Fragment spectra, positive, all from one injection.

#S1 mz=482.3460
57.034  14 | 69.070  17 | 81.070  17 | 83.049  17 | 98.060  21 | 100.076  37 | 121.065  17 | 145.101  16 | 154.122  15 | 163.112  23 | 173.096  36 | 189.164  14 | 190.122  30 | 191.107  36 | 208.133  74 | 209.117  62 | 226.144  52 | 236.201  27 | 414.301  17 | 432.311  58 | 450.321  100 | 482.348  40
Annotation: Best ion formula, uncertain: C27H48NO6+. tR 4.0 min.
Peak assignments: 482.348 precursor; 450.321 C26H44NO5+ (loss of CH4O); 432.311 C26H42NO4+ (loss of CH6O2); 414.301 C26H40NO3+ (loss of CH8O3); 236.201 C15H26NO+; 226.144 C12H20NO3+; 209.117 C12H17O3+; 208.133 C12H18NO2+; 191.107 C12H15O2+; 190.122 C12H16NO+; 189.164 C14H21+; 173.096 C12H13O+; 163.112 C11H15O+; 154.122 C9H16NO+; 145.101 C11H13+; 121.065 C8H9O+; 100.076 C5H10NO+; 98.060 C5H8NO+; 83.049 C5H7O+; 81.070 C6H9+; 69.070 C5H9+; 57.034 C3H5O+

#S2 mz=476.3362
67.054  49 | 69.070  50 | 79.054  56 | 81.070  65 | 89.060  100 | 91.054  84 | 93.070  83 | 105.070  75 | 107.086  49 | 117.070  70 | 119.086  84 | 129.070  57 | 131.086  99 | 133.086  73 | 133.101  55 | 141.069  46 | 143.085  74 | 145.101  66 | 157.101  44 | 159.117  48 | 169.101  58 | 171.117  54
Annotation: Composition C28H46NO5+; not identified further. tR 4.1 min.
Peak assignments: 171.117 C13H15+; 169.101 C13H13+; 159.117 C12H15+; 157.101 C12H13+; 145.101 C11H13+; 143.085 C11H11+; 141.069 C11H9+; 133.101 C10H13+; 131.086 C10H11+; 129.070 C10H9+; 119.086 C9H11+; 117.070 C9H9+; 107.086 C8H11+; 105.070 C8H9+; 93.070 C7H9+; 91.054 C7H7+; 81.070 C6H9+; 79.054 C6H7+; 69.070 C5H9+; 67.054 C5H7+

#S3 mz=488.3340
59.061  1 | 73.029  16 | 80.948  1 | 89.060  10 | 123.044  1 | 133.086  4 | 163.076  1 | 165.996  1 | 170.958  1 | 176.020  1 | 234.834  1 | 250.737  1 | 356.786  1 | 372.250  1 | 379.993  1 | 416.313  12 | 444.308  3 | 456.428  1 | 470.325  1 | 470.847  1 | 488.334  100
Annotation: Composition C27H47NNaO5+; not identified further. This ion alone may not settle the call. tR 4.1 min.
Peak assignments: 488.334 precursor; 470.325 C27H45NNaO4+ (loss of H2O); 444.308 C25H43NNaO4+ (loss of C2H4O); 416.313 C24H43NNaO3+ (loss of C3H4O2); 372.250 C21H35NNaO3+; 163.076 C10H11O2+; 123.044 C7H7O2+; 73.029 C3H5O2+

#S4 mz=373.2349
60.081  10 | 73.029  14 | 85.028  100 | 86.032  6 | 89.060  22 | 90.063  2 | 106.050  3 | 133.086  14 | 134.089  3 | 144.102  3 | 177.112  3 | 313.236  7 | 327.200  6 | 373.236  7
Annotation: Composition C21H34NaO4+; not identified further. This ion alone may not settle the call. tR 4.1 min.
Peak assignments: 373.236 precursor; 313.236 C18H33O4+ (loss of C3HNa); 85.028 C4H5O2+; 73.029 C3H5O2+

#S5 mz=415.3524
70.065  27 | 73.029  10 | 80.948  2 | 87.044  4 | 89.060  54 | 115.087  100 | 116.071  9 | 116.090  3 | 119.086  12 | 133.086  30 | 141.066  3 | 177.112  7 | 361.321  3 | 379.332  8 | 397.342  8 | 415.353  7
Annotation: Ion C23H47N2O4+, likely [M+H]+ of C23H46N2O4; structure open. Likely class: Carboxylic acids and derivatives. tR 4.1 min.
Structure candidates for C23H46N2O4 [M+H]+, most likely first: 0.19 3-hydroxyoctadecanoyl ornithine, CCCCCCCCCCCCCCCC(O)CC(=O)NC(CCCN)C(=O)O; 0.81 something else
Peak assignments: 415.353 precursor; 397.342 C23H45N2O3+ (loss of H2O); 379.332 C23H43N2O2+ (loss of 2 H2O); 119.086 C9H11+; 116.071 C5H10NO2+; 115.087 C5H11N2O+; 87.044 C4H7O2+; 73.029 C3H5O2+; 70.065 C4H8N+

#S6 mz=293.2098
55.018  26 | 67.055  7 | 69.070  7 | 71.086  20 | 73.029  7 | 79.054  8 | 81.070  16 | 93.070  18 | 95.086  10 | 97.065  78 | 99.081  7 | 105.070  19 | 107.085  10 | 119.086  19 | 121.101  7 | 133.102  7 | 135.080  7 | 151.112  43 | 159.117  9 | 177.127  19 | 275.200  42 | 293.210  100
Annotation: Level 3: related to FA 18:3;O, with -H2 (-2.0157 Da). 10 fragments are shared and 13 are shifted. That gives C18H28O3 ([M+H]+). The scaffold is a hypothesis. tR 4.3 min.
Peak assignments: 293.210 precursor; 275.200 C18H27O2+ (loss of H2O); 177.127 C12H17O+; 159.117 C12H15+; 151.112 C10H15O+; 135.080 C9H11O+; 133.102 C10H13+; 121.101 C9H13+; 119.086 C9H11+; 107.085 C8H11+; 105.070 C8H9+; 99.081 C6H11O+; 97.065 C6H9O+; 95.086 C7H11+; 93.070 C7H9+; 81.070 C6H9+; 79.054 C6H7+; 71.086 C5H11+; 69.070 C5H9+; 67.055 C5H7+

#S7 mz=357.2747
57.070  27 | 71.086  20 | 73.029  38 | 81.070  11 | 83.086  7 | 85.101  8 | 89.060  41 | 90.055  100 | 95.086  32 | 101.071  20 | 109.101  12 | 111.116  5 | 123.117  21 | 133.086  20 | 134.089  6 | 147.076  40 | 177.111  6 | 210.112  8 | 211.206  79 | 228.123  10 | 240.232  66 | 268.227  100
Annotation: Ion C19H37N2O4+, likely [M+H]+ of C19H36N2O4; structure open. Likely class: Carboxylic acids and derivatives. tR 4.4 min.
Structure candidates for C19H36N2O4 [M+H]+, most likely first: 0.13 CCCCCCCCCCCCCC(=O)NCC(=O)NC(C)C(=O)O (in silico); 0.09 CCCCCCCCCCCCCC(=O)NC(C)C(=O)NCC(=O)O (in silico); 0.78 something else
Peak assignments: 268.227 C16H30NO2+ (loss of C3H7NO2); 240.232 C15H30NO+; 228.123 C11H18NO4+; 211.206 C14H27O+; 147.076 C5H11N2O3+; 123.117 C9H15+; 111.116 C8H15+; 109.101 C8H13+; 101.071 C4H9N2O+; 95.086 C7H11+; 90.055 C3H8NO2+; 85.101 C6H13+; 83.086 C6H11+; 81.070 C6H9+; 73.029 C3H5O2+; 71.086 C5H11+; 57.070 C4H9+

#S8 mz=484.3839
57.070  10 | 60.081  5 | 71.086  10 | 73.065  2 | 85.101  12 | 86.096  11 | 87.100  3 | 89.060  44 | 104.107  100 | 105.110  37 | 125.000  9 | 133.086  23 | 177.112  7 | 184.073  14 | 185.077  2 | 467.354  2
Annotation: Composition C24H54NO8+; not identified further. Likely class: Organooxygen compounds. tR 4.4 min.
Peak assignments: 184.073 C9H12O4+•; 177.112 C8H17O4+; 133.086 C6H13O3+; 89.060 C4H9O2+; 85.101 C6H13+; 71.086 C5H11+; 57.070 C4H9+

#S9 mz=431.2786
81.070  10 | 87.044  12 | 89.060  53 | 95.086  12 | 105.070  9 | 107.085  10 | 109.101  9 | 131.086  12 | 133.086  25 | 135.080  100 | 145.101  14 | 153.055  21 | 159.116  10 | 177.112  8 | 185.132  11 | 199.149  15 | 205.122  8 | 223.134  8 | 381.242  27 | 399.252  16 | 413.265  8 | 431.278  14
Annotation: Ion C26H39O5+, likely [M+H]+ of C26H38O5; structure open. tR 4.4 min.
Structure candidates for C26H38O5 [M+H]+, most likely first: 0.21 COC1=C(C)C(=O)OC1=CC(C)CCCC(C)=CCCC(C)(O)CCCc1ccoc1; 0.05 COC1OC2CC(C)(O)C(CCC(C)=CC=C3OC(=O)C=C3C)C3(C)CCCC1(C)C23 (in silico); 0.74 something else
Peak assignments: 431.278 precursor; 399.252 C25H35O4+ (loss of CH4O); 381.242 C25H33O3+ (loss of CH6O2); 223.134 C13H19O3+; 205.122 C13H17O2+; 199.149 C15H19+; 185.132 C14H17+; 159.116 C12H15+; 153.055 C8H9O3+; 145.101 C11H13+; 135.080 C9H11O+; 131.086 C10H11+; 109.101 C8H13+; 107.085 C8H11+; 105.070 C8H9+; 95.086 C7H11+; 87.044 C4H7O2+; 81.070 C6H9+

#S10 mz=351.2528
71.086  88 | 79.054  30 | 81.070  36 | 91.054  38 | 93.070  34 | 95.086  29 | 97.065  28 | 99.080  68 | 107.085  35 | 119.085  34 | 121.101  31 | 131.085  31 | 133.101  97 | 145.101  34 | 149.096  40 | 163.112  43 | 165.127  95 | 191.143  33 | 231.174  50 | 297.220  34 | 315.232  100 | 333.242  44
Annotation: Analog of Oxandrolone (CC12COC(=O)CC1CCC1C2CCC2(C)C1CCC2(C)O); mass difference +44.0262, +C2H4O. (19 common, 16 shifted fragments) Likely C21H34O4, observed as [M+H]+. Treat the relationship as a lead only. tR 4.5 min.
Peak assignments: 333.242 C21H33O3+ (loss of H2O); 315.232 C21H31O2+ (loss of 2 H2O); 297.220 C21H29O+ (loss of 3 H2O); 231.174 C16H23O+; 191.143 C13H19O+; 165.127 C11H17O+; 163.112 C11H15O+; 149.096 C10H13O+; 145.101 C11H13+; 133.101 C10H13+; 131.085 C10H11+; 121.101 C9H13+; 119.085 C9H11+; 107.085 C8H11+; 99.080 C6H11O+; 97.065 C6H9O+; 95.086 C7H11+; 93.070 C7H9+; 91.054 C7H7+; 81.070 C6H9+; 79.054 C6H7+

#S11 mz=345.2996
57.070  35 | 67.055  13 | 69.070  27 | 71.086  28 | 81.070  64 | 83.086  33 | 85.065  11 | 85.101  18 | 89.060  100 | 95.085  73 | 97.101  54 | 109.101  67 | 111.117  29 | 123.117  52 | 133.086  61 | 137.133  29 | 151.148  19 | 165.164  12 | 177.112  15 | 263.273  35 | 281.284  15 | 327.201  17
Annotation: Ion C20H41O4+, likely [M+H]+ of C20H40O4; structure open. tR 4.5 min.
Structure candidates for C20H40O4 [M+H]+, most likely first: 0.24 3-[(Z)-2-methoxyhexadec-4-enoxy]propane-1,2-diol, CCCCCCCCCCCC=CCC(COCC(O)CO)OC; 0.76 something else
Peak assignments: 281.284 C19H37O+ (loss of CH2O2 + H2O); 263.273 C19H35+ (loss of CH6O4); 165.164 C12H21+; 151.148 C11H19+; 137.133 C10H17+; 123.117 C9H15+; 111.117 C8H15+; 109.101 C8H13+; 97.101 C7H13+; 95.085 C7H11+; 85.101 C6H13+; 85.065 C5H9O+; 83.086 C6H11+; 81.070 C6H9+; 71.086 C5H11+; 69.070 C5H9+; 67.055 C5H7+; 57.070 C4H9+

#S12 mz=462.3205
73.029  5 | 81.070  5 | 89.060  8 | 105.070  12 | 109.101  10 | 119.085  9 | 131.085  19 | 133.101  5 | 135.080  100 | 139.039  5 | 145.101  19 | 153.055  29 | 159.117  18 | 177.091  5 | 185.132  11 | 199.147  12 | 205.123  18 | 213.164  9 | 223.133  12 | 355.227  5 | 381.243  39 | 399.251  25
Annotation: Composition C27H44NO5+; not identified further. tR 4.5 min.
Peak assignments: 381.243 C25H33O3+ (loss of C2H11NO2); 223.133 C13H19O3+; 213.164 C16H21+; 205.123 C13H17O2+; 199.147 C15H19+; 185.132 C14H17+; 177.091 C11H13O2+; 159.117 C12H15+; 153.055 C8H9O3+; 145.101 C11H13+; 139.039 C7H7O3+; 135.080 C9H11O+; 133.101 C10H13+; 131.085 C10H11+; 119.085 C9H11+; 109.101 C8H13+; 105.070 C8H9+; 81.070 C6H9+; 73.029 C3H5O2+

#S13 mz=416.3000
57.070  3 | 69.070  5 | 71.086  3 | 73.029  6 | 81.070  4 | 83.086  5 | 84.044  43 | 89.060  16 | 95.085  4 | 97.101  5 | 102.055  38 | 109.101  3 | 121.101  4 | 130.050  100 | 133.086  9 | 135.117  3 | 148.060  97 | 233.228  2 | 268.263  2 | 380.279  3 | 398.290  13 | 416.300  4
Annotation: Ion C22H42NO6+, likely [M+H]+ of C22H41NO6; structure open. Likely class: Carboxylic acids and derivatives. tR 4.5 min.
Structure candidates for C22H41NO6 [M+H]+, most likely first: 0.19 CCCCCCCCCCCCCCC(O)CC(=O)NC(CCC(=O)O)C(=O)O (in silico); 0.81 something else
Peak assignments: 416.300 precursor; 398.290 C22H40NO5+ (loss of H2O); 148.060 C5H10NO4+; 130.050 C5H8NO3+; 121.101 C9H13+; 102.055 C4H8NO2+; 97.101 C7H13+; 84.044 C4H6NO+; 83.086 C6H11+; 73.029 C3H5O2+; 69.070 C5H9+

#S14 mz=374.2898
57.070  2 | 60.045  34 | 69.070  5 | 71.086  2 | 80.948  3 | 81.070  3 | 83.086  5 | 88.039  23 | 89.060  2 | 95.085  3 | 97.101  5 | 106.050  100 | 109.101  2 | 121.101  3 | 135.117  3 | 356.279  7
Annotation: Level 3: related to the [M+H]+ ion of 3-hydroxyhexadecanoyl serine, CCCCCCCCCCCCCC(O)CC(=O)NC(CO)C(=O)O, with +CH2 (+14.0157 Da). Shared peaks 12, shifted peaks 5. That gives C20H39NO5 ([M+H]+). Suggests one more CH2 (methylated form or homolog). tR 4.5 min.
Peak assignments: 356.279 C20H38NO4+ (loss of H2O); 135.117 C10H15+; 121.101 C9H13+; 109.101 C8H13+; 106.050 C3H8NO3+; 97.101 C7H13+; 95.085 C7H11+; 88.039 C3H6NO2+; 83.086 C6H11+; 81.070 C6H9+; 71.086 C5H11+; 69.070 C5H9+; 60.045 C2H6NO+; 57.070 C4H9+

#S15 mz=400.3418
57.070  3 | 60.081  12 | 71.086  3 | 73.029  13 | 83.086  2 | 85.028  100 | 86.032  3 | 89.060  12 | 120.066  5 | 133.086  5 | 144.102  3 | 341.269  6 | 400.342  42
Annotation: Level 3: CAR 16:0 | C23H45NO4 | [M+H]+. tR 4.6 min.
Peak assignments: 400.342 precursor; 341.269 C20H37O4+ (loss of C3H9N); 120.066 C4H10NO3+; 85.028 C4H5O2+; 73.029 C3H5O2+; 60.081 C3H10N+

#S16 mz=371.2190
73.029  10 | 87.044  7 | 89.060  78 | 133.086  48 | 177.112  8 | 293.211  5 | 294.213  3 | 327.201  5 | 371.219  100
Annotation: Composition C21H32NaO4+; not identified further. This ion alone may not settle the call. tR 4.6 min.
Peak assignments: 371.219 precursor; 293.211 C18H29O3+ (loss of C3H3NaO); 87.044 C4H7O2+; 73.029 C3H5O2+

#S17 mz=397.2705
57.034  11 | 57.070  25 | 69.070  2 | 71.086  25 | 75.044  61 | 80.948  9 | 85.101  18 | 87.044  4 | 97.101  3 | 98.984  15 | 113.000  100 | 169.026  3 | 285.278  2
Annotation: Ion C19H42O6P+, likely [M+H]+ of C19H41O6P; structure open. Likely class: Glycerophospholipids. tR 4.9 min.
Structure candidates for C19H41O6P [M+H]+, most likely first: 0.13 CCCCCCCCCCCCCCCOCC(O)COP(=O)(O)OC (in silico); 0.87 something else
Peak assignments: 113.000 CH6O4P+; 98.984 H4O4P+; 87.044 C4H7O2+; 85.101 C6H13+; 75.044 C3H7O2+; 71.086 C5H11+; 57.070 C4H9+; 57.034 C3H5O+

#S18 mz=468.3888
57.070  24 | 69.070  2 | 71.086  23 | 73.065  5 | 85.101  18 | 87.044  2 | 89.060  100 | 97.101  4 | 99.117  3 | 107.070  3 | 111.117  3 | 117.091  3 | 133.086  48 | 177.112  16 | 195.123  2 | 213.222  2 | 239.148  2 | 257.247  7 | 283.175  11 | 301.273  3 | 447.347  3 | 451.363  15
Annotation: Ion C24H54NO7+, likely [M+NH4]+ of C24H50O7; structure open. Likely class: Organooxygen compounds. tR 4.9 min.
Structure candidates for C24H50O7 [M+NH4]+, most likely first: 0.56 Hexaethylene glycol monododecyl ether, CCCCCCCCCCCCOCCOCCOCCOCCOCCOCCO; 0.44 something else
Peak assignments: 451.363 C24H51O7+ (loss of NH3); 283.175 C12H27O7+; 257.247 C16H33O2+; 85.101 C6H13+; 73.065 C4H9O+; 71.086 C5H11+; 57.070 C4H9+

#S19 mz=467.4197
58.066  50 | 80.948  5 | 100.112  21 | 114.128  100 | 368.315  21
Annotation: Ion C28H55N2O3+; neutral C28H54N2O3, RDBE 3; structure open. tR 5.1 min.
Peak assignments: 368.315 C22H42NO3+ (loss of C6H13N); 114.128 C7H16N+; 100.112 C6H14N+; 58.066 C3H8N+

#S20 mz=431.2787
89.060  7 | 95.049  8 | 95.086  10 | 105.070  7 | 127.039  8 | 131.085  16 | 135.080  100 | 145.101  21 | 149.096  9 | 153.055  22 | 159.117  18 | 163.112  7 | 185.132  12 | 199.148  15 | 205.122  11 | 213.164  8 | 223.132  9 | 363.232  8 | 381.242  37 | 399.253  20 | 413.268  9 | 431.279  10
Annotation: Composition C26H39O5+; not identified further. tR 5.2 min.
Peak assignments: 431.279 precursor; 413.268 C26H37O4+ (loss of H2O); 399.253 C25H35O4+ (loss of CH4O); 381.242 C25H33O3+ (loss of CH6O2); 363.232 C25H31O2+ (loss of CH8O3); 223.132 C13H19O3+; 213.164 C16H21+; 205.122 C13H17O2+; 199.148 C15H19+; 185.132 C14H17+; 163.112 C11H15O+; 159.117 C12H15+; 153.055 C8H9O3+; 149.096 C10H13O+; 145.101 C11H13+; 135.080 C9H11O+; 131.085 C10H11+; 127.039 C6H7O3+; 105.070 C8H9+; 95.086 C7H11+; 95.049 C6H7O+

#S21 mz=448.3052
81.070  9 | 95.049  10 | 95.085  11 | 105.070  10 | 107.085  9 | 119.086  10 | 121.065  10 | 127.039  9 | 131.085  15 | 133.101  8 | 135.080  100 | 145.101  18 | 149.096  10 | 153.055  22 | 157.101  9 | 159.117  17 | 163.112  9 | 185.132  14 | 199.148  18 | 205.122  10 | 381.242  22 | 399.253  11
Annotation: Composition C26H42NO5+; not identified further. Likely class: Prenol lipids. tR 5.2 min.
Peak assignments: 399.253 C25H35O4+ (loss of CH7NO); 381.242 C25H33O3+ (loss of CH9NO2); 205.122 C13H17O2+; 199.148 C15H19+; 185.132 C14H17+; 163.112 C11H15O+; 159.117 C12H15+; 157.101 C12H13+; 153.055 C8H9O3+; 149.096 C10H13O+; 145.101 C11H13+; 135.080 C9H11O+; 133.101 C10H13+; 131.085 C10H11+; 127.039 C6H7O3+; 121.065 C8H9O+; 119.086 C9H11+; 107.085 C8H11+; 105.070 C8H9+; 95.085 C7H11+; 95.049 C6H7O+; 81.070 C6H9+

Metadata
Source given for the study: environmental samples
Mass spectrometer: Q Exactive
Study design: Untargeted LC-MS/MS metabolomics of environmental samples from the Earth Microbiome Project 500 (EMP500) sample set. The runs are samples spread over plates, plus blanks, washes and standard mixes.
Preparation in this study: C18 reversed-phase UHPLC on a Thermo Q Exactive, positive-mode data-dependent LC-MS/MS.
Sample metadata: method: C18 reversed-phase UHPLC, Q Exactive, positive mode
Study: EMP 500 Metabolomics
Repository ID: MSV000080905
